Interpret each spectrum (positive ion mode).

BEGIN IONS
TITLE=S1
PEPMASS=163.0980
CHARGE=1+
122.0713 100 C6H8N3+ loss of C2H3N
54.0341 93 C3H4N+
81.0447 82 C4H5N2+ loss of C4H6N2
82.0525 80
163.0978 42 C8H11N4+ precursor
123.0790 36 C6H9N3+•
136.0870 14 C7H10N3+ loss of HCN
95.0604 12 C5H7N2+ loss of C3H4N2
140.0817 7
97.0758 4 C5H9N2+ loss of C3H2N2
END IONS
Composition C8H11N4+; not identified further. Retention 9.0 min.

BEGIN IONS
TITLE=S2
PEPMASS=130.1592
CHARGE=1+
130.1590 100 C8H20N+ precursor
88.1120 48 C5H14N+ loss of C3H6
72.0807 35 C4H10N+ loss of C4H10
87.0040 17
85.0759 15
74.0236 12
113.0710 11
59.0606 9
74.0963 8 C4H12N+ loss of C4H8
57.0701 8 C4H9+ loss of C4H11N
84.0808 8
72.0444 6
87.0916 5
70.0651 5
END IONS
Composition C8H20N+; not identified further. Likely class: Organonitrogen compounds. Retention 9.0 min.

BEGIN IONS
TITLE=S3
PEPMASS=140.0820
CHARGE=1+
98.0712 100 C4H8N3+ loss of C2H2O
122.0712 35 C6H8N3+ loss of H2O
140.0817 32 C6H10N3O+ precursor
58.0289 20 C2H4NO+ loss of C4H6N2
99.0552 16 C4H7N2O+ loss of C2H3N
71.0603 9 C3H7N2+ loss of C3H3NO
58.0653 6 C3H8N+ loss of C3H2N2O
57.0449 6 C2H5N2+ loss of C4H5NO
97.0760 6 C5H9N2+ loss of HNCO
81.0447 6 C4H5N2+ loss of C2H5NO
95.0603 5 C5H7N2+ loss of CH3NO
56.0497 4 C3H6N+ loss of C3H4N2O
END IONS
Ion C6H10N3O+, likely [M+H]+ of C6H9N3O; structure open. Retention 9.0 min.

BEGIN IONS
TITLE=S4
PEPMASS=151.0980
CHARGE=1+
111.0791 100
151.0977 63 C7H11N4+ precursor
110.0713 42 C5H8N3+ loss of C2H3N
124.0869 11 C6H10N3+ loss of HCN
134.0711 10 C7H8N3+ loss of NH3
69.0448 10 C3H5N2+ loss of C4H6N2
83.0603 8 C4H7N2+ loss of C3H4N2
109.0760 6 C6H9N2+ loss of CH2N2
68.0495 5 C4H6N+ loss of C3H5N3
93.0448 5 C5H5N2+ loss of C2H6N2
122.0712 5 C6H8N3+ loss of CH3N
END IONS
Composition C7H11N4+; not identified further. Retention 9.0 min.

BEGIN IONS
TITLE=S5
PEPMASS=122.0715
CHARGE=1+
122.0713 100 C6H8N3+ precursor
81.0447 39 C4H5N2+ loss of C2H3N
105.0699 18
54.0341 15 C3H4N+ loss of C3H4N2
95.0603 9 C5H7N2+ loss of HCN
82.0525 7
104.0706 6
56.0497 4 C3H6N+ loss of C3H2N2
105.0447 3 C6H5N2+ loss of NH3
57.0337 3
68.0495 2 C4H6N+ loss of C2H2N2
END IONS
Composition C6H8N3+; not identified further. Retention 9.0 min.

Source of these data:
Organism or sample type: Mus musculus
MS platform: Q Exactive
Title: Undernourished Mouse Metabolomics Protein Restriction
